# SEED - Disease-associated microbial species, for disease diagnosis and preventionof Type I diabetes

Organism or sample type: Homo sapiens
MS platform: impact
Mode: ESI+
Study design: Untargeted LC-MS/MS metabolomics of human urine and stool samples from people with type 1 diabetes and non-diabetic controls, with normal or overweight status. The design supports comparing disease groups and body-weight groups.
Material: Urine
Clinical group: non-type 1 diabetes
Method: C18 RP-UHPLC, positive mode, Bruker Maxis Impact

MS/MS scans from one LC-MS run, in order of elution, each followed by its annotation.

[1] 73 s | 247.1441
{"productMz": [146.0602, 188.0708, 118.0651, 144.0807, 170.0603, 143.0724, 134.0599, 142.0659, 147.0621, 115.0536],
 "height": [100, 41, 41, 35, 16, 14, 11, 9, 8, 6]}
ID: Composition C14H19N2O2+; not identified further. Estimated probability 1.00.
Peaks: m/z 188.0708 C11H10NO2+ loss of C3H9N; m/z 170.0603 C11H8NO+ loss of C3H11NO; m/z 146.0602 C9H8NO+ loss of C5H11NO; m/z 144.0807 C10H10N+ loss of C4H9NO2; m/z 143.0724 C10H9N+•; m/z 142.0659 C10H8N+ loss of C4H11NO2; m/z 134.0599 C8H8NO+ loss of C6H11NO; m/z 118.0651 C8H8N+ loss of C6H11NO2; m/z 115.0536 C9H7+ loss of C5H12N2O2

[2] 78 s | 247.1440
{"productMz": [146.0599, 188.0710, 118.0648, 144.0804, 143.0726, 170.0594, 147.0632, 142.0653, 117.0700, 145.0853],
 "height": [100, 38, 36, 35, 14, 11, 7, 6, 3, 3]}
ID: Composition C14H19N2O2+; not identified further. Estimated probability 1.00.
Peaks: m/z 188.0710 C11H10NO2+ loss of C3H9N; m/z 170.0594 C11H8NO+ loss of C3H11NO; m/z 146.0599 C9H8NO+ loss of C5H11NO; m/z 144.0804 C10H10N+ loss of C4H9NO2; m/z 143.0726 C10H9N+•; m/z 142.0653 C10H8N+ loss of C4H11NO2; m/z 118.0648 C8H8N+ loss of C6H11NO2

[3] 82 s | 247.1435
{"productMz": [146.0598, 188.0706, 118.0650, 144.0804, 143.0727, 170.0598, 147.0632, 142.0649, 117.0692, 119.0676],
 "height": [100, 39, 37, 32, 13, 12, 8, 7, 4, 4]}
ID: Composition C14H19N2O2+; not identified further. Class: Carboxylic acids and derivatives. Estimated probability 1.00.
Peaks: m/z 188.0706 C11H10NO2+ loss of C3H9N; m/z 170.0598 C11H8NO+ loss of C3H11NO; m/z 146.0598 C9H8NO+ loss of C5H11NO; m/z 144.0804 C10H10N+ loss of C4H9NO2; m/z 143.0727 C10H9N+•; m/z 142.0649 C10H8N+ loss of C4H11NO2; m/z 118.0650 C8H8N+ loss of C6H11NO2

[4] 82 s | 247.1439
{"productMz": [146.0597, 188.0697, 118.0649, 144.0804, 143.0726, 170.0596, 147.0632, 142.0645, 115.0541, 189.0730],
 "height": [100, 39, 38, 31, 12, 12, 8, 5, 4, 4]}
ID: Composition C14H19N2O2+; not identified further. Class: Carboxylic acids and derivatives. Estimated probability 1.00.
Peaks: m/z 188.0697 C11H10NO2+ loss of C3H9N; m/z 170.0596 C11H8NO+ loss of C3H11NO; m/z 146.0597 C9H8NO+ loss of C5H11NO; m/z 144.0804 C10H10N+ loss of C4H9NO2; m/z 143.0726 C10H9N+•; m/z 142.0645 C10H8N+ loss of C4H11NO2; m/z 118.0649 C8H8N+ loss of C6H11NO2

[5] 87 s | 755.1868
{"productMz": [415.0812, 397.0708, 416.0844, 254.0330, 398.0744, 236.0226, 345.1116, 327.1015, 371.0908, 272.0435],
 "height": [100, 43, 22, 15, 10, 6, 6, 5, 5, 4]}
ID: Not annotated.

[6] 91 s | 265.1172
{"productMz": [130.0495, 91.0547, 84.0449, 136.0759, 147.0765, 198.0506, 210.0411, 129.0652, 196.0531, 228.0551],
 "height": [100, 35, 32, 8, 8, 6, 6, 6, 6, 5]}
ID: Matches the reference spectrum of Phenylacetylglutamine. Formula C13H16N2O4, ion [M+H]+, structure N=C(O)CCC(N=C(O)Cc1ccccc1)C(=O)O. Isomers are not excluded.
Peaks: m/z 147.0765 C5H11N2O3+ loss of C8H6O; m/z 136.0759 C8H10NO+ (piece *N=C(O)Cc1ccccc1); m/z 130.0495 C5H8NO3+ (piece *C(CCC(=N)O)C(=O)O); m/z 129.0652 C5H9N2O2+ loss of C8H8O2; m/z 91.0547 C7H7+ benzyl/tropylium; m/z 84.0449 C4H6NO+ loss of C9H11NO3

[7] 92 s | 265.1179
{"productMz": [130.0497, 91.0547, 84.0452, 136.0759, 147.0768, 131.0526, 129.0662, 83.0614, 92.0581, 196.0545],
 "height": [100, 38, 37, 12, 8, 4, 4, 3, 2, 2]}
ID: Neutral formula C13H16N2O4 ([M+H]+); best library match Phenylacetylglutamine, SMILES N=C(O)CCC(N=C(O)Cc1ccccc1)C(=O)O.
Peaks: m/z 147.0768 C5H11N2O3+ loss of C8H6O; m/z 136.0759 C8H10NO+ (piece *N=C(O)Cc1ccccc1); m/z 130.0497 C5H8NO3+ (piece *C(CCC(=N)O)C(=O)O); m/z 129.0662 C5H9N2O2+ loss of C8H8O2; m/z 91.0547 C7H7+ benzyl/tropylium; m/z 84.0452 C4H6NO+ loss of C9H11NO3

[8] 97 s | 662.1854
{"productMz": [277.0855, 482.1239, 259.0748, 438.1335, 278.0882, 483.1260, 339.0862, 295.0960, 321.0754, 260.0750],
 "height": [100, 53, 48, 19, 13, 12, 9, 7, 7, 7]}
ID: Unassigned.

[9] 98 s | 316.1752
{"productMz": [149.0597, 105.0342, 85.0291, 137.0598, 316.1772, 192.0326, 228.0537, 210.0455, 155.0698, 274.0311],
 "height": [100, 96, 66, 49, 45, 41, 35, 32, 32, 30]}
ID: acylcarnitine; CAR 8:2;O2; C15H25NO6; [M+H]+. The places of the oxygens and of any double bond are not determined.
Peaks: m/z 316.1772 C15H26NO6+ (precursor); m/z 155.0698 C8H11O3+ loss of C7H15NO3; m/z 149.0597 C9H9O2+ loss of C6H17NO4; m/z 137.0598 C8H9O2+ loss of C7H17NO4; m/z 105.0342 C7H5O+; m/z 85.0291 C4H5O2+

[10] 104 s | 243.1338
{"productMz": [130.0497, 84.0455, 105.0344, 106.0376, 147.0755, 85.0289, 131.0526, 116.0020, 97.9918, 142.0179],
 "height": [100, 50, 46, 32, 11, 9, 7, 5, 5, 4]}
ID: C11H19N2O4+; most likely C11H18N2O4 as [M+H]+. No structure assigned. Estimated probability 0.97.
Peaks: m/z 147.0755 C5H11N2O3+ loss of C6H8O; m/z 130.0497 C5H8NO3+ loss of C6H11NO; m/z 105.0344 C7H5O+ loss of C4H14N2O3; m/z 85.0289 C4H5O2+ loss of C7H14N2O2

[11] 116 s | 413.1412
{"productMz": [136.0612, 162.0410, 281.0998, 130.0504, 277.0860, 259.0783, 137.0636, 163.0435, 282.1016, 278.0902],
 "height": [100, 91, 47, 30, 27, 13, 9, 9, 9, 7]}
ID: Formula C15H20N6O8, ion [M+H]+. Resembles N6-Threonylcarbamoyladenosine (c1nc2c(NC(=O)NC(C(=O)O)C(C)O)ncnc2n1C1OC(CO)C(O)C1O) but not peak for peak; possibly an isomer.
Peaks: m/z 281.0998 C10H13N6O4+ loss of C5H8O4; m/z 162.0410 C6H4N5O+

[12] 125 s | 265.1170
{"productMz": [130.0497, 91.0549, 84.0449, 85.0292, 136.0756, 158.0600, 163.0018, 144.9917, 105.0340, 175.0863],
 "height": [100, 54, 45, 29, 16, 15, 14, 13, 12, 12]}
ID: C13H16N2O4, [M+H]+: Phenylacetylglutamine or an isomer (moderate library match). N=C(O)CCC(N=C(O)Cc1ccccc1)C(=O)O.
Peaks: m/z 136.0756 C8H10NO+ loss of C5H7NO3; m/z 130.0497 C5H8NO3+ loss of C8H9NO; m/z 91.0549 C7H7+ loss of C6H10N2O4; m/z 84.0449 C4H6NO+ loss of C9H11NO3
